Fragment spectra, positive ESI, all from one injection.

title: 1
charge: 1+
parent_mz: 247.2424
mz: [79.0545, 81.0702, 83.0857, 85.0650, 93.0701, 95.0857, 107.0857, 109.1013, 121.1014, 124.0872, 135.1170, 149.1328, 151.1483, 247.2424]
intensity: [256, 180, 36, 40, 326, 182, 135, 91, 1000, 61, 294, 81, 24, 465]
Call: Composition C18H31+; not identified further. Observed at 9.4 min.
Assigned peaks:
  79.0545: C6H7+
  81.0702: C6H9+
  93.0701: C7H9+
  95.0857: C7H11+
  107.0857: C8H11+
  109.1013: C8H13+
  135.1170: C10H15+
  149.1328: C11H17+ (loss of C7H14)
  247.2424: C18H31+ precursor

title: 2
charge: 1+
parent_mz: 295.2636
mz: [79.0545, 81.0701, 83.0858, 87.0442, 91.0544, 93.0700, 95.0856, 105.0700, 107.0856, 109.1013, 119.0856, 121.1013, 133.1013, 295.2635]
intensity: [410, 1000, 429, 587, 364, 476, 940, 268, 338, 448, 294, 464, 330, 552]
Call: Composition C19H35O2+; not identified further. Observed at 9.3 min.
Assigned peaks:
  79.0545: C6H7+
  81.0701: C6H9+
  83.0858: C6H11+
  87.0442: C4H7O2+
  91.0544: C7H7+
  93.0700: C7H9+
  95.0856: C7H11+
  105.0700: C8H9+
  107.0856: C8H11+
  109.1013: C8H13+
  119.0856: C9H11+
  133.1013: C10H13+
  295.2635: C19H35O2+ precursor

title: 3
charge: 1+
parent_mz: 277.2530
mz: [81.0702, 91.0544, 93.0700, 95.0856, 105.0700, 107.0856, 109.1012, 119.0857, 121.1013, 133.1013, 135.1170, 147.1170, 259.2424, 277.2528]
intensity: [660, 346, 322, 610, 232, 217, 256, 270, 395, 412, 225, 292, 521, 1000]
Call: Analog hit: FA 18:1 | [M+H-H2O]+ | delta +12.0000 | +C. Ion formula C19H33O+. The link is tentative. Observed at 9.3 min.
Assigned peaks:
  81.0702: C6H9+
  91.0544: C7H7+
  93.0700: C7H9+
  95.0856: C7H11+
  105.0700: C8H9+
  107.0856: C8H11+
  109.1012: C8H13+
  119.0857: C9H11+
  133.1013: C10H13+
  135.1170: C10H15+
  147.1170: C11H15+
  259.2424: C19H31+ (loss of H2O)
  277.2528: C19H33O+ precursor

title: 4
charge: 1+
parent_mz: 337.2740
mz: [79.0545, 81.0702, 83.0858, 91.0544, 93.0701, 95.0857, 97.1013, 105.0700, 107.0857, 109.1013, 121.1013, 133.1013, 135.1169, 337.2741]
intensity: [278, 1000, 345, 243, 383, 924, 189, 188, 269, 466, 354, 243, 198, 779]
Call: Composition C21H37O3+; not identified further. Observed at 9.4 min.
Assigned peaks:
  79.0545: C6H7+
  81.0702: C6H9+
  83.0858: C6H11+
  91.0544: C7H7+
  93.0701: C7H9+
  95.0857: C7H11+
  97.1013: C7H13+
  105.0700: C8H9+
  107.0857: C8H11+
  109.1013: C8H13+
  133.1013: C10H13+
  135.1169: C10H15+
  337.2741: C21H37O3+ precursor

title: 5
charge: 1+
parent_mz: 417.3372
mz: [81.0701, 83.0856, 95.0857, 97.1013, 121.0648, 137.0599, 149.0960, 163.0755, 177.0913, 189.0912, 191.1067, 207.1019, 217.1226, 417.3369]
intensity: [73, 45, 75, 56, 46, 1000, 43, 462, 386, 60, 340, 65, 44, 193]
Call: Composition C27H45O3+; not identified further. Class: Prenol lipids. Observed at 9.3 min.
Assigned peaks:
  81.0701: C6H9+
  83.0856: C6H11+
  95.0857: C7H11+
  97.1013: C7H13+
  121.0648: C8H9O+
  137.0599: C8H9O2+
  149.0960: C10H13O+
  163.0755: C10H11O2+
  177.0913: C11H13O2+
  189.0912: C12H13O2+
  191.1067: C12H15O2+
  207.1019: C12H15O3+
  217.1226: C14H17O2+
  417.3369: C27H45O3+ precursor

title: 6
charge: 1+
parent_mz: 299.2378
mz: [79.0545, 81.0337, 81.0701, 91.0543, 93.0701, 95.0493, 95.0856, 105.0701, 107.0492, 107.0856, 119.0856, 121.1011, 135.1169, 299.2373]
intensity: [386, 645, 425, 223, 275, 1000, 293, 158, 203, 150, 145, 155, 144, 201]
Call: Composition C21H31O+; not identified further. Observed at 9.6 min.
Assigned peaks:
  79.0545: C6H7+
  81.0337: C5H5O+
  81.0701: C6H9+
  91.0543: C7H7+
  93.0701: C7H9+
  95.0493: C6H7O+
  95.0856: C7H11+
  105.0701: C8H9+
  107.0492: C7H7O+
  107.0856: C8H11+
  119.0856: C9H11+
  135.1169: C10H15+
  299.2373: C21H31O+ precursor

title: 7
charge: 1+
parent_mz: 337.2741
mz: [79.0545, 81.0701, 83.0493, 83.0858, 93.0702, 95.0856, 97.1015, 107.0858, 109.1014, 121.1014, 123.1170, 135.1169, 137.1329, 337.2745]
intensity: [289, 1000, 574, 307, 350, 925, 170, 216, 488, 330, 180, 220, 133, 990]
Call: Composition C21H37O3+; not identified further. Observed at 9.7 min.
Assigned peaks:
  79.0545: C6H7+
  81.0701: C6H9+
  83.0493: C5H7O+
  83.0858: C6H11+
  93.0702: C7H9+
  95.0856: C7H11+
  97.1015: C7H13+
  107.0858: C8H11+
  109.1014: C8H13+
  123.1170: C9H15+
  135.1169: C10H15+
  137.1329: C10H17+
  337.2745: C21H37O3+ precursor

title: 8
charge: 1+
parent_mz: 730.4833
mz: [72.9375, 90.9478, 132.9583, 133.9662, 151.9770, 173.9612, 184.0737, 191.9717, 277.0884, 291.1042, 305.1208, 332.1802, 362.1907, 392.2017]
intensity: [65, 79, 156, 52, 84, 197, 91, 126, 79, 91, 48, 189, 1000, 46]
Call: No annotation. Observed at 9.4 min.

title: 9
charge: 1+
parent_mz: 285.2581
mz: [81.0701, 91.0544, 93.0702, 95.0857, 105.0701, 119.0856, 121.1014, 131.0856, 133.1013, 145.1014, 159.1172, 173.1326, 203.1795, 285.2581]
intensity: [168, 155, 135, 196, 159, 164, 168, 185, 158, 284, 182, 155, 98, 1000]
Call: Composition C21H33+; not identified further. Observed at 9.4 min.
Assigned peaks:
  81.0701: C6H9+
  91.0544: C7H7+
  93.0702: C7H9+
  95.0857: C7H11+
  105.0701: C8H9+
  119.0856: C9H11+
  131.0856: C10H11+
  133.1013: C10H13+
  145.1014: C11H13+
  159.1172: C12H15+
  173.1326: C13H17+
  203.1795: C15H23+ (loss of C6H10)
  285.2581: C21H33+ precursor

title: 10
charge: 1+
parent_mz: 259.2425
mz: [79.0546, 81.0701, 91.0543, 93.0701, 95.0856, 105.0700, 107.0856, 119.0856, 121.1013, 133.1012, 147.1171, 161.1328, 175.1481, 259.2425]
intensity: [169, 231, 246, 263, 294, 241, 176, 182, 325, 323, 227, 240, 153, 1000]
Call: Composition C19H31+; not identified further. Observed at 9.3 min.
Assigned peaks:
  79.0546: C6H7+
  81.0701: C6H9+
  91.0543: C7H7+
  93.0701: C7H9+
  95.0856: C7H11+
  105.0700: C8H9+
  107.0856: C8H11+
  119.0856: C9H11+
  133.1012: C10H13+
  147.1171: C11H15+
  161.1328: C12H17+ (loss of C7H14)
  175.1481: C13H19+ (loss of C6H12)
  259.2425: C19H31+ precursor

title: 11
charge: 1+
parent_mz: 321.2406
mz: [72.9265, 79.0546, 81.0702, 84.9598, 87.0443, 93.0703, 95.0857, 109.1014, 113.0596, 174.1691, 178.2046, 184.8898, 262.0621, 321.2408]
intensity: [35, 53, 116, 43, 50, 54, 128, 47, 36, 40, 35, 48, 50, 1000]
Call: Composition C18H34NaO3+; not identified further. Another ion of the same compound would help confirm this. Observed at 9.3 min.
Assigned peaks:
  79.0546: C6H7+
  81.0702: C6H9+
  87.0443: C4H7O2+
  93.0703: C7H9+
  95.0857: C7H11+
  109.1014: C8H13+
  113.0596: C6H9O2+
  321.2408: C18H34NaO3+ precursor

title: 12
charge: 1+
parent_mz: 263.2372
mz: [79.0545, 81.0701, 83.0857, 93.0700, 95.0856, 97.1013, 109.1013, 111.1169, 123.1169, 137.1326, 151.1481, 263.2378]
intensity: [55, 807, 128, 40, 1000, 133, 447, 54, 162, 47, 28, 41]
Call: Composition C18H31O+; not identified further. Observed at 9.7 min.
Assigned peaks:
  79.0545: C6H7+
  81.0701: C6H9+
  83.0857: C6H11+
  93.0700: C7H9+
  95.0856: C7H11+
  97.1013: C7H13+
  109.1013: C8H13+
  111.1169: C8H15+
  123.1169: C9H15+
  137.1326: C10H17+
  263.2378: C18H31O+ precursor

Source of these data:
Organisms in the study include: Homo sapiens, Solanum lycopersicum
Mass spectrometer: Q Exactive
Material: mixture of extracts
Group: mixture percent fecal 1_fecal 2_tomato_serum: 50_0_50_0
Method: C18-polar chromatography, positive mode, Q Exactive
Extract: 70/30 methanol/water, SPE
Title: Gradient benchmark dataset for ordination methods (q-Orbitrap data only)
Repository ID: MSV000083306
